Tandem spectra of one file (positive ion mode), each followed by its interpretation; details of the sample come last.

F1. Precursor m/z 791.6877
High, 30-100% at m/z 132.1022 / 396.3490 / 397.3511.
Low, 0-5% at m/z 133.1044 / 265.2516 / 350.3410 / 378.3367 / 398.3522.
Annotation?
Ion formula C48H91N2O6+; adduct and structure open. Class: Carboxylic acids and derivatives. (p = 0.98). RT = 10.1 min

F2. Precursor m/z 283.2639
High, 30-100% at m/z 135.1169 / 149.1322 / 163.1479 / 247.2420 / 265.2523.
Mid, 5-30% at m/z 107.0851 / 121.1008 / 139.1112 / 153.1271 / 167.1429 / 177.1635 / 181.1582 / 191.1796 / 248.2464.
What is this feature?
Fragment formulas: 265.2523 C18H33O+, 247.2420 C18H31+. Ion formula C18H35O2+; adduct and structure open. (p = 1.00). RT = 10.1 min

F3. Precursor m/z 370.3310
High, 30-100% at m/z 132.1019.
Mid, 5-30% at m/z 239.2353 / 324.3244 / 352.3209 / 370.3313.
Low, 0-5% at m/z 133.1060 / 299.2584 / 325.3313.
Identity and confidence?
Fragment formulas: 324.3244 C21H42NO+, 239.2353 C16H31O+, 132.1019 C6H14NO2+. Ion formula C22H44NO3+; adduct and structure open. (p = 1.00). RT = 9.8 min

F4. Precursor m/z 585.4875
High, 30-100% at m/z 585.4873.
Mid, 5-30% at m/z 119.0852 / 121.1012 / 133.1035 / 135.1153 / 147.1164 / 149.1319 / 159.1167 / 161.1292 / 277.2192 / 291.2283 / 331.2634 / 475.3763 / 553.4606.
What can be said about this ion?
Fragment formulas: 553.4606 C37H61O3+, 475.3763 C30H51O4+. Ion formula C38H65O4+; adduct and structure open. (p = 0.90). RT = 10.3 min

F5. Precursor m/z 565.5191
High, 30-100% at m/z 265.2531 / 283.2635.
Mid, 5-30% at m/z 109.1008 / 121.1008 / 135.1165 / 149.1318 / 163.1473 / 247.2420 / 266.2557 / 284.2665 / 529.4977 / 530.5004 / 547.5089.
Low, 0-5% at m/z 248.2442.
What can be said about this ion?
Peaks explained: 283.2635 C18H35O2+, 265.2531 C18H33O+, 247.2420 C18H31+. Ion formula C36H69O4+; adduct and structure open. Class: Fatty Acyls. (p = 1.00). RT = 10.1 min

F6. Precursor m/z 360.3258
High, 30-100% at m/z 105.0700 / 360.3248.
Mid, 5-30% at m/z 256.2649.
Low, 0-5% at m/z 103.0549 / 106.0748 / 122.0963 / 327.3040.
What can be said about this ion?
Peaks explained: 122.0963 C8H12N+, 105.0700 C8H9+, 103.0549 C8H7+. Ion formula C24H42NO+; adduct and structure open. Class: Fatty Acyls. (p = 1.00). RT = 10.7 min

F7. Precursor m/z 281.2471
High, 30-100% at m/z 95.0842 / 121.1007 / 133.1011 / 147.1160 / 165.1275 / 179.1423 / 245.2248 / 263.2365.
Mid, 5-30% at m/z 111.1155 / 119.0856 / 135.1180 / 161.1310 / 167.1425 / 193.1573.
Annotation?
Assigned ions: 263.2365 C18H31O+, 245.2248 C18H29+, 179.1423 C12H19O+, 165.1275 C11H17O+, 147.1160 C11H15+, 121.1007 C9H13+. Ion formula C18H33O2+; adduct and structure open. (p = 1.00). RT = 9.6 min

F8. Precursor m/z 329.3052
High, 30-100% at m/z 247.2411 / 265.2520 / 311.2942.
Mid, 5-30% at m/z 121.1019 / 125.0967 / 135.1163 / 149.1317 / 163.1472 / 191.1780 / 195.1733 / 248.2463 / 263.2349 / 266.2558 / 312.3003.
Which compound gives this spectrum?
Main product ions: 311.2942 C20H39O2+, 265.2520 C18H33O+, 247.2411 C18H31+. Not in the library, but it fragments like Methyl 12-hydroxyoctadecanoate (CCCCCCC(O)CCCCCCCCCCC(=O)OC) offset by +14.0157 = +CH2. 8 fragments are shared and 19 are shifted. Ion C20H41O3+, neutral C20H40O3. The scaffold is a hypothesis. RT = 10.0 min

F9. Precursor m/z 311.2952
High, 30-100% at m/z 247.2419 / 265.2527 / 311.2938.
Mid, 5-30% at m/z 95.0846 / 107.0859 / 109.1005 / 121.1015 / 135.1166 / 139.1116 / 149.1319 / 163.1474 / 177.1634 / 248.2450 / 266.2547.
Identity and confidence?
Fragment formulas: 265.2527 C18H33O+, 247.2419 C18H31+, 135.1166 C10H15+. C20H39O2+; most likely C20H38O2 as [M+H]+. No structure assigned. Class: Fatty Acyls. (p = 0.96). RT = 10.0 min

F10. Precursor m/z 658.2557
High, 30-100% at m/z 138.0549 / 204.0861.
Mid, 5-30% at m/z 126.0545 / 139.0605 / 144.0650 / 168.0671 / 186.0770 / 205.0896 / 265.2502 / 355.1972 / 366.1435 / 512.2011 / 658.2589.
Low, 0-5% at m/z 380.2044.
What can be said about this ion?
Characteristic ions: 204.0861 HexNAc oxonium. Neutral formula C26H45NO19 ([M+H-H2O]+); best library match Glycan Le-Y Tetra, SMILES C1(O)C(C)OC(OC2C(NC(C)=O)C(O)OC(CO)C2OC2OC(CO)C(O)C(O)C2OC2OC(C)C(O)C(O)C2O)C(O)C1O. Alternative with the same formula: Glycan Le-b Tetra (CC(=O)NC1C(O)OC(CO)C(OC2OC(C)C(O)C(O)C2O)C1OC1OC(CO)C(O)C(O)C1OC1OC(C)C(O)C(O)C1O). Compound class: Organic oxygen compounds / Organooxygen compounds. RT = 10.1 min

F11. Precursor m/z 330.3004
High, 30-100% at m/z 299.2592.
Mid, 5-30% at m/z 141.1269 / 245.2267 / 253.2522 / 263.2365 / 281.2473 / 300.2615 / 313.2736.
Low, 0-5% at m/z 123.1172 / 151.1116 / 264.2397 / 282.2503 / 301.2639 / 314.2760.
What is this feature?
Assigned ions: 299.2592 C18H35O3+, 281.2473 C18H33O2+. C19H40NO3+; most likely C19H36O3 as [M+NH4]+. No structure assigned. Class: Fatty Acyls. (p = 0.97). RT = 9.8 min.
Possible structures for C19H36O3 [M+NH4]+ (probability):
Methyl 10-oxooctadecanoate, CCCCCCCCC(=O)CCCCCCCCC(=O)OC, p=0.26
Methyl 12-oxooctadecanoate, CCCCCCC(=O)CCCCCCCCCCC(=O)OC, p=0.05
Methyl 9-oxooctadecanoate, CCCCCCCCCC(=O)CCCCCCCC(=O)OC, p=0.03
something else, p=0.66

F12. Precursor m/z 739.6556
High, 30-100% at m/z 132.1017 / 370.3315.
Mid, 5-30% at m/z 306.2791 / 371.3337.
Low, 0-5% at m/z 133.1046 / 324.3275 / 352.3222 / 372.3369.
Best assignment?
Peaks explained: 370.3315 C22H44NO3+, 306.2791 C20H36NO+, 132.1017 C6H14NO2+. Ion formula C44H87N2O6+; adduct and structure open. (p = 0.90). RT = 9.9 min

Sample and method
Sample origin: Homo sapiens
Acquired on: maXis
Study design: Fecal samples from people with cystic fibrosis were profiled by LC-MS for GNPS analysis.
Material: feces
Clinical group: cystic fibrosis
Study: CF Fecal study
Repository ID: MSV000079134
